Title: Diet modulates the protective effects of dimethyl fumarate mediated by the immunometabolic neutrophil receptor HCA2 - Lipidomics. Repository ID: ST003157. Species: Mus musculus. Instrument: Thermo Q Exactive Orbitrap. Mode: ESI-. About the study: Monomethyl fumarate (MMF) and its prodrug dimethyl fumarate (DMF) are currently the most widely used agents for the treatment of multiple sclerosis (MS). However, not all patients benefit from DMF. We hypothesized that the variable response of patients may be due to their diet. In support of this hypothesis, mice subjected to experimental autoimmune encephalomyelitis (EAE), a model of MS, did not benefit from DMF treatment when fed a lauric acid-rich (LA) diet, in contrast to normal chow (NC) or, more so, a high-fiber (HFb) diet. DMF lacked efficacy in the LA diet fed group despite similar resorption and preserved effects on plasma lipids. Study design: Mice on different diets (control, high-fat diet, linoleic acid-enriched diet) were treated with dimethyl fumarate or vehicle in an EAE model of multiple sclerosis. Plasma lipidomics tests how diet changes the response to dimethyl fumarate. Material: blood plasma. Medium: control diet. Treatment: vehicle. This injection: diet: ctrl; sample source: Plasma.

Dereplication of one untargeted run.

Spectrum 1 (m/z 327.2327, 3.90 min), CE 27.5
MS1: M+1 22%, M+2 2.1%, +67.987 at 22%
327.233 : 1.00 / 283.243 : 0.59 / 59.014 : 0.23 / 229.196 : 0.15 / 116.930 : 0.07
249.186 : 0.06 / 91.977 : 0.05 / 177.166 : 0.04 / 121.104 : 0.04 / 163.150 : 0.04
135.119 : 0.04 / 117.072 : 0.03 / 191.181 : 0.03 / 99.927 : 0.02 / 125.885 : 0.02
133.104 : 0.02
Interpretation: [M-H]- of FA 22:6, C22H32O2.

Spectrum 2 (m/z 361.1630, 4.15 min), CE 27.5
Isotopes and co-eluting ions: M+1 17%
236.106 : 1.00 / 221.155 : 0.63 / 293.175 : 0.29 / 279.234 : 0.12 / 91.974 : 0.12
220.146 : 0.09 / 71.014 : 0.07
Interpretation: Ion C18H26NaO6-, likely [M-H+HCOONa]- of C17H26O4; structure open. Another ion of the same compound would help confirm this.

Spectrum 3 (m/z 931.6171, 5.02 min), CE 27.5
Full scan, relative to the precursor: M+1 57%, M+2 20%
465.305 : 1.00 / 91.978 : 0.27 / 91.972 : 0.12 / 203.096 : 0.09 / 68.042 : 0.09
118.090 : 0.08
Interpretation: The ion is C54H91O8S2-. Class: Steroids and steroid derivatives. Another ion of the same compound would help confirm this.

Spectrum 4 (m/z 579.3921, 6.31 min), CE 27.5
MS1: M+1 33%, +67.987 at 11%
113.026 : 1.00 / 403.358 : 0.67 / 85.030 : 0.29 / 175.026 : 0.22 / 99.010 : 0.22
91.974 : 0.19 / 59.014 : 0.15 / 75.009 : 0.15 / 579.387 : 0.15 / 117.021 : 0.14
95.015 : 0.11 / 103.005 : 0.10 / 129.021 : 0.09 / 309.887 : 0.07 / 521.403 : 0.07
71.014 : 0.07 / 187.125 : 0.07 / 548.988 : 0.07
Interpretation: Peaks explained: 403.358 C27H47O2-, 113.026 C5H5O3-. The ion is C33H55O8-.

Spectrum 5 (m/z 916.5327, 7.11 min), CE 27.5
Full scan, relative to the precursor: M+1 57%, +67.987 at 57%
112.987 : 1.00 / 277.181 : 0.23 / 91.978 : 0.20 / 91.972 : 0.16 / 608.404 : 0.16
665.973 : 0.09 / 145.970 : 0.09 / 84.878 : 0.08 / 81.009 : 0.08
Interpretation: The ion is C48H80NNaO12P-. Another ion of the same compound would help confirm this.

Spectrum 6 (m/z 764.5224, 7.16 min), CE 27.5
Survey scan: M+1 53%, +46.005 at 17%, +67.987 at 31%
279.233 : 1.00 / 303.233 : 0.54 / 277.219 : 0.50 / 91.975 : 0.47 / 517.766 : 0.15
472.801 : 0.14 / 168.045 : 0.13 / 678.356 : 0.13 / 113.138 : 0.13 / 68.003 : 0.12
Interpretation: Ion C43H75NO8P-, likely [M-H]- of C43H76NO8P; structure open. Class: Glycerophospholipids.
Structure candidates for C43H76NO8P [M-H]-, most likely first: CCC=CCC=CCC=CCCCCCCCC(=O)OCC(COP(=O)(O)OCCN(C)C)OC(=O)CCCCCCCC=CCC=CCCCCC (30%); none of these (70%)

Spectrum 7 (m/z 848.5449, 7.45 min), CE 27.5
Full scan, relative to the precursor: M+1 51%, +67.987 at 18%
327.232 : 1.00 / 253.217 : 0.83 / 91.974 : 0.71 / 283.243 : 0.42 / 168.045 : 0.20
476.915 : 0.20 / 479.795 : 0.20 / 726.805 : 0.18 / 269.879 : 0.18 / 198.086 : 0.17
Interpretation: Fragments: 283.243 C21H31-, 253.217 C16H29O2-, 168.045 C4H11NO4P-. Ion C47H79NO10P-, likely [M+HCOO]- of C46H78NO8P; structure open. Class: Glycerophospholipids.

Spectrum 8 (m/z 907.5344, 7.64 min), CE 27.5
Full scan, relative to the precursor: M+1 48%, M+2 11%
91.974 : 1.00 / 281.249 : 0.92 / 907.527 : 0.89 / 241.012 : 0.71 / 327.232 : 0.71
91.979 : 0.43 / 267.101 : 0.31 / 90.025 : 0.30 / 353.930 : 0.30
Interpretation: Fragments are those of a phosphatidylinositol. Mass fits PI 18:1_22:6, C49H81O13P, as [M-H]-. Chain lengths come from the fragments; sn-positions and double-bond positions are open.
